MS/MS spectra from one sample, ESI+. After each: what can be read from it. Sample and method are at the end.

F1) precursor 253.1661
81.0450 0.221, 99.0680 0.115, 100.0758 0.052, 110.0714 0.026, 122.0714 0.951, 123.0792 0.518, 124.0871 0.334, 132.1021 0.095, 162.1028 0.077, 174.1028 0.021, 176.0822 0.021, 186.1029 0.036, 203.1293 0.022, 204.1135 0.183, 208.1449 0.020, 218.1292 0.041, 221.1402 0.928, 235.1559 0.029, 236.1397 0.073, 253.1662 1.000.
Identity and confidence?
Composition C12H21N4O2+; not identified further. Estimated probability 0.99. Observed at 51 s.
Peak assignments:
- 81.0450 C4H5N2+
- 100.0758 C5H10NO+
- 122.0714 C6H8N3+
- 123.0792 C6H9N3+•
- 124.0871 C6H10N3+
- 132.1021 C6H14NO2+
- 162.1028 C9H12N3+ (loss of C3H9NO2)
- 204.1135 C11H14N3O+ (loss of CH7NO)
- 218.1292 C12H16N3O+ (loss of H2O + NH3)
- 236.1397 C12H18N3O2+ (loss of NH3)
- 253.1662 C12H21N4O2+ precursor

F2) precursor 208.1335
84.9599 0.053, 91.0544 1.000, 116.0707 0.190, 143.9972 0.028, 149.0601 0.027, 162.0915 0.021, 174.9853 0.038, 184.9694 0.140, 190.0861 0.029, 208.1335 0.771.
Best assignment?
Composition C12H18NO2+; not identified further. Estimated probability 1.00. Observed at 117 s.
Peak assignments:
- 91.0544 C7H7+
- 116.0707 C5H10NO2+ (loss of C7H8)
- 208.1335 C12H18NO2+ precursor

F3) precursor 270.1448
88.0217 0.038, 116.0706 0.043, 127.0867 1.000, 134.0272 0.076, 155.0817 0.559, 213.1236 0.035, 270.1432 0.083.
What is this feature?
C12H20N3O4+; most likely C12H19N3O4 as [M+H]+. No structure assigned. Likely class: Polypeptides. Estimated probability 1.00. Observed at 72 s.
Candidates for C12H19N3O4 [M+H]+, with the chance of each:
- Gly-Pro-Pro, NCC(=O)N1CCCC1C(=O)N1CCCC1C(=O)O (0.59)
- not listed (0.41)
Peak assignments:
- 116.0706 C5H10NO2+
- 127.0867 C6H11N2O+
- 155.0817 C7H11N2O2+
- 270.1432 C12H20N3O4+ precursor

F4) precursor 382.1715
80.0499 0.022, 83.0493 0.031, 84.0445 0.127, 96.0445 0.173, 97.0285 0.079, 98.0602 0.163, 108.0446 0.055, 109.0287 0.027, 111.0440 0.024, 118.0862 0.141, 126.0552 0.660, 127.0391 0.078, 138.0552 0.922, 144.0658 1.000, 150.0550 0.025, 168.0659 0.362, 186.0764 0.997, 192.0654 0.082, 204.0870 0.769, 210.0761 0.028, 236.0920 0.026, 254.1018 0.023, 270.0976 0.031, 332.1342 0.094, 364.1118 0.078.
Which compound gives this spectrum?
C15H28NO10+; most likely C15H27NO10 as [M+H]+. No structure assigned. Likely class: Organooxygen compounds. Estimated probability 0.99. Observed at 63 s.
Peak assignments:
- 84.0445 C4H6NO+
- 96.0445 C5H6NO+
- 97.0285 C5H5O2+
- 98.0602 C5H8NO+
- 108.0446 C6H6NO+
- 118.0862 C5H12NO2+
- 126.0552 C6H8NO2+
- 127.0391 C6H7O3+
- 138.0552 C7H8NO2+
- 144.0658 C6H10NO3+
- 168.0659 C8H10NO3+
- 186.0764 C8H12NO4+
- 192.0654 C10H10NO3+
- 204.0870 C8H14NO5+
- 332.1342 C14H22NO8+ (loss of CH6O2)

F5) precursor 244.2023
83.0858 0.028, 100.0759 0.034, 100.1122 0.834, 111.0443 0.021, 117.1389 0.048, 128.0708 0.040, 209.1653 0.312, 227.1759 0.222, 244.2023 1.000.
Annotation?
Composition C12H26N3O2+; not identified further. Estimated probability 1.00. Observed at 40 s.
Peak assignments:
- 100.0759 C5H10NO+
- 100.1122 C6H14N+
- 117.1389 C6H17N2+
- 128.0708 C6H10NO2+
- 209.1653 C12H21N2O+ (loss of H2O + NH3)
- 227.1759 C12H23N2O2+ (loss of NH3)
- 244.2023 C12H26N3O2+ precursor

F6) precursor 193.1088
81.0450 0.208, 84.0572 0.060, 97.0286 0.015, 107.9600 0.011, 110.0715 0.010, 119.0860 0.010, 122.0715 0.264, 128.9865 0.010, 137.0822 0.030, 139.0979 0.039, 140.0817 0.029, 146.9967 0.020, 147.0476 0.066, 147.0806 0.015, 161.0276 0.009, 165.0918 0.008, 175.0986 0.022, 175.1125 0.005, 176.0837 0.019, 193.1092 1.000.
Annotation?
Composition C9H13N4O+; not identified further. Estimated probability 0.91. Observed at 55 s.
Peak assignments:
- 81.0450 C4H5N2+
- 122.0715 C6H8N3+ (loss of C3H5NO)
- 137.0822 C6H9N4+ (loss of C3H4O)
- 139.0979 C6H11N4+ (loss of C3H2O)
- 140.0817 C6H10N3O+ (loss of C3H3N)
- 175.0986 C9H11N4+ (loss of H2O)
- 193.1092 C9H13N4O+ precursor

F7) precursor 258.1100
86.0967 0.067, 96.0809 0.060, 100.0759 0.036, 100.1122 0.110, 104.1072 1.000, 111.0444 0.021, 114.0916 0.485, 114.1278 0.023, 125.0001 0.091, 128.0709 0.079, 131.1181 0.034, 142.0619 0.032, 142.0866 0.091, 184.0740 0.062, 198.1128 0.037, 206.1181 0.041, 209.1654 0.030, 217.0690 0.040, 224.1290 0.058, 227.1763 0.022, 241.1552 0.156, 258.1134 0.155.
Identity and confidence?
Composition C8H21NO6P+; not identified further. Estimated probability 0.99. Observed at 38 s.
Peak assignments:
- 86.0967 C5H12N+
- 96.0809 C6H10N+
- 100.1122 C6H14N+
- 104.1072 C5H14NO+
- 114.0916 C6H12NO+
- 125.0001 C2H6O4P+
- 128.0709 C6H10NO2+
- 142.0866 C7H12NO2+
- 184.0740 C5H15NO4P+ (loss of C3H6O2)
- 258.1134 C8H21NO6P+ precursor

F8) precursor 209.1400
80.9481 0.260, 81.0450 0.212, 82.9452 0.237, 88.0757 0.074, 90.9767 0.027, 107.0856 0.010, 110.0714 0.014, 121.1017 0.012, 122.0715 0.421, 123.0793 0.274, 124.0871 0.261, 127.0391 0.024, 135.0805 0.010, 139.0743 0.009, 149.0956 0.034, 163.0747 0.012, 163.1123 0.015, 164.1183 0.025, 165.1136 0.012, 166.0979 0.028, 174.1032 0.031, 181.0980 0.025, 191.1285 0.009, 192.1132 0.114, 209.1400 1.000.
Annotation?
Composition C10H17N4O+; not identified further. May be an in-source fragment. Estimated probability 0.96. Observed at 37 s.
Peak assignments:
- 81.0450 C4H5N2+
- 88.0757 C4H10NO+
- 122.0715 C6H8N3+ (loss of C4H9NO)
- 123.0793 C6H9N3+•
- 124.0871 C6H10N3+ (loss of C4H7NO)
- 164.1183 C9H14N3+ (loss of CH3NO)
- 166.0979 C8H12N3O+ (loss of C2H5N)
- 174.1032 C10H12N3+ (loss of H2O + NH3)
- 192.1132 C10H14N3O+ (loss of NH3)
- 209.1400 C10H17N4O+ precursor

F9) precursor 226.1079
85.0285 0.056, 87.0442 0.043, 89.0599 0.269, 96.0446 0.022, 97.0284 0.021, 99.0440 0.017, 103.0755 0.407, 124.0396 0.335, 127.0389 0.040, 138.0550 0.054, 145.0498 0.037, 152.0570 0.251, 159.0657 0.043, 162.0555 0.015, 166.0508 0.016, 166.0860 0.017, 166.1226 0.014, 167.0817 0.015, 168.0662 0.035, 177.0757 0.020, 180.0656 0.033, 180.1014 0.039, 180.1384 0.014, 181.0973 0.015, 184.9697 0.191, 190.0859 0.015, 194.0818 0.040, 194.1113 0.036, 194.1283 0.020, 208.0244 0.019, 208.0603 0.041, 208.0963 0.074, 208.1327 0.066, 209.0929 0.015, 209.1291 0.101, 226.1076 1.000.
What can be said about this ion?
Composition C11H16NO4+; not identified further. Estimated probability 0.98. Observed at 58 s.
Peak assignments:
- 85.0285 C4H5O2+
- 87.0442 C4H7O2+
- 89.0599 C4H9O2+
- 96.0446 C5H6NO+
- 97.0284 C5H5O2+
- 99.0440 C5H7O2+
- 103.0755 C5H11O2+
- 124.0396 C6H6NO2+
- 127.0389 C6H7O3+ (loss of C5H9NO)
- 138.0550 C7H8NO2+ (loss of C4H8O2)
- 145.0498 C6H9O4+ (loss of C5H7N)
- 159.0657 C7H11O4+ (loss of C4H5N)
- 166.0860 C9H12NO2+ (loss of C2H4O2)
- 168.0662 C8H10NO3+ (loss of C3H6O)
- 180.0656 C9H10NO3+ (loss of C2H6O)
- 180.1014 C10H14NO2+ (loss of CH2O2)
- 194.0818 C10H12NO3+ (loss of CH4O)
- 208.0963 C11H14NO3+ (loss of H2O)
- 226.1076 C11H16NO4+ precursor

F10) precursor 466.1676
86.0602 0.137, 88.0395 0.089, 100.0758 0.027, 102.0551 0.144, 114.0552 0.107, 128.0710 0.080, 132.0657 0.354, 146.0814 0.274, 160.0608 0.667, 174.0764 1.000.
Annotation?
Composition C17H28N3O12+; not identified further. Likely class: Carboxylic acids and derivatives. Estimated probability 0.97. Observed at 56 s.
Peak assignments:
- 86.0602 C4H8NO+
- 88.0395 C3H6NO2+
- 102.0551 C4H8NO2+
- 114.0552 C5H8NO2+
- 128.0710 C6H10NO2+
- 132.0657 C5H10NO3+
- 146.0814 C6H12NO3+
- 160.0608 C6H10NO4+
- 174.0764 C7H12NO4+

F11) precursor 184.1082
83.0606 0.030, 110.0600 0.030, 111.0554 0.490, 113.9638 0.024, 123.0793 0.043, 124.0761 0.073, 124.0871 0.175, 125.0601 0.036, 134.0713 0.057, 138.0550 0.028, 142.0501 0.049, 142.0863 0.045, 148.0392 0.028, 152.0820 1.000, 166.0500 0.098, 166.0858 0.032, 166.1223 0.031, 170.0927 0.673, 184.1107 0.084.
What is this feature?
C8H14N3O2+; most likely C8H13N3O2 as [M+H]+. No structure assigned. Estimated probability 0.95. Observed at 64 s.
Peak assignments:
- 111.0554 C5H7N2O+ (loss of C3H7NO)
- 124.0761 C7H10NO+ (loss of CH4N2O)
- 124.0871 C6H10N3+ (loss of C2H4O2)
- 134.0713 C7H8N3+ (loss of CH6O2)
- 142.0863 C7H12NO2+ (loss of CH2N2)
- 152.0820 C7H10N3O+ (loss of CH4O)
- 170.0927 C7H12N3O2+ (loss of CH2)

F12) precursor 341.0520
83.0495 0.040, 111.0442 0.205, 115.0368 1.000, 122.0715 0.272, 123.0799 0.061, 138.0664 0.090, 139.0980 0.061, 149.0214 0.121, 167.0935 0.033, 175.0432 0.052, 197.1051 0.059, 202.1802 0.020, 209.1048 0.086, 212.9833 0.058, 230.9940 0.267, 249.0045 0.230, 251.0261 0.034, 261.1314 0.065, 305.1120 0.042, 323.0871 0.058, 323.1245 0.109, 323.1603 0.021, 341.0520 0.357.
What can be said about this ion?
C9H18NaO10S+; most likely C9H18O10S as [M+Na]+. No structure assigned. Estimated probability 0.94. Observed at 38 s.
Candidates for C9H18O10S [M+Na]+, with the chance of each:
- O=S(=O)(O)CC1OC(OCC(O)CO)C(O)C(O)C1O (0.34)
- O=S(=O)(O)CC1OC(OC(CO)CO)C(O)C(O)C1O (0.10)
- not listed (0.56)
Peak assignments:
- 111.0442 C6H7O2+
- 115.0368 C3H8NaO3+
- 123.0799 C8H11O+
- 175.0432 C7H11O3S+
- 249.0045 C6H10NaO7S+ (loss of C3H8O3)
- 341.0520 C9H18NaO10S+ precursor

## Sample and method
Organism: Pseudo-nitzschia multiseries
MS platform: Q-Exactive
Sample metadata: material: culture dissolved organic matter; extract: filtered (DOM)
Project: Pseudonitzschia Metabolomes
Keywords: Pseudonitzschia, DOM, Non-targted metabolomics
